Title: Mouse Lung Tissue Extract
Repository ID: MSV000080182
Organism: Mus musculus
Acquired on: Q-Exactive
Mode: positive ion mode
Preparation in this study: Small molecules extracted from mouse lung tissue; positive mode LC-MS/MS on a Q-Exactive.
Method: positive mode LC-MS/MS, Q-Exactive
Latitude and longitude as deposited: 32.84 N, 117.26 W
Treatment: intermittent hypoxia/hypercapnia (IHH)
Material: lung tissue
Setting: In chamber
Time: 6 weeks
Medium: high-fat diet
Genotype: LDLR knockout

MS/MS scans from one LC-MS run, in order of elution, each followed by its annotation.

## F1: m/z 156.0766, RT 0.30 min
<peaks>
156.0763  16 C6H10N3O2+ precursor
111.0747  7
110.0714  100 C5H8N3+ histidine immonium
95.0604  7 C5H7N2+
74.0966  4
</peaks>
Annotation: Best structure, with high confidence: histidine, NC(Cc1c[nH]cn1)C(=O)O (C6H9N3O2, [M+H]+). Class: Carboxylic acids and derivatives.
Chance of each structure for C6H9N3O2 [M+H]+: histidine, NC(Cc1c[nH]cn1)C(=O)O, p=0.91 | other, p=0.09

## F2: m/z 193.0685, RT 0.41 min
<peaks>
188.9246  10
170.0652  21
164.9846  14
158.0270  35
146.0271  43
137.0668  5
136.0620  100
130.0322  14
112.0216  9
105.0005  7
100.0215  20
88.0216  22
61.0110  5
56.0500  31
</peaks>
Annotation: Unassigned.

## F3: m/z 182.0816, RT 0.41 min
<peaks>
166.0581  6
165.0546  43 C9H9O3+
147.0441  20 C9H7O2+
137.0794  10
136.0759  100 C8H10NO+
131.9743  7
124.9999  16
123.0441  38 C7H7O2+
119.0492  22 C8H7O+
113.9637  12
91.0542  6 C7H7+
86.0965  25
60.0812  5
</peaks>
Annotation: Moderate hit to Tyrosine, c1(O)ccc(CC(N)C(=O)O)cc1; C9H11NO3 as [M+H]+. The formula is firmer than the structure. (Organic acids and derivatives > Carboxylic acids and derivatives)

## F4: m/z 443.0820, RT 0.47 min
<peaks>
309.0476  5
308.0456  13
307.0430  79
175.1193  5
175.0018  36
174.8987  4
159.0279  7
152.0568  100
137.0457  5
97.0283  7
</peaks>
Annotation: Unknown.

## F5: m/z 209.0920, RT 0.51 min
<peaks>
193.0693  10
192.0656  67 C10H10NO3+
174.0550  40 C10H8NO2+
164.0706  9 C9H10NO2+
163.0865  9 C9H11N2O+
150.0550  35 C8H8NO2+
146.0602  68 C9H8NO+
136.0760  48 C8H10NO+ from *CC(=O)c1ccccc1N
120.0445  23 C7H6NO+ from *C(=O)c1ccccc1N
118.0652  13 C8H8N+
99.0076  13 C4H3O3+
95.0694  9
94.0651  100 C6H8N+ from *c1ccccc1N
74.0239  16 C2H4NO2+
</peaks>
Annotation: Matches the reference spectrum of Kynurenine. Formula C10H12N2O3, ion [M+H]+, structure Nc1ccccc1C(=O)CC(N)C(=O)O. Stereochemistry is not determined. Belongs to Organic oxygen compounds > Organooxygen compounds.

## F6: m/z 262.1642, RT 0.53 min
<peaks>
262.1645  79 C12H24NO5+ precursor
245.0595  5
170.0269  17
160.0425  7
145.0496  23 C6H9O4+
142.0323  47
114.0370  4
86.0318  5
85.0285  100 C4H5O2+
60.0812  9 C3H10N+
</peaks>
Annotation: acylcarnitine; CAR 5:0;O; C12H23NO5; [M+H]+.

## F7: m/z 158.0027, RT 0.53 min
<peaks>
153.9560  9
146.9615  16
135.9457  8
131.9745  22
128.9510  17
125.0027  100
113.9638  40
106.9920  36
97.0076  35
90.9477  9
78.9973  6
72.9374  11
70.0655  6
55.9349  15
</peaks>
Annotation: No confident match or formula.

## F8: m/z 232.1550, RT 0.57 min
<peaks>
232.1541  35 C11H22NO4+ precursor
173.0811  15 C8H13O4+
86.0318  5
85.0285  100 C4H5O2+
60.0812  9 C3H10N+
</peaks>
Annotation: Lipid CAR 4:0 (C11H21NO4, [M+H]+), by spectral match. Belongs to acylcarnitine.
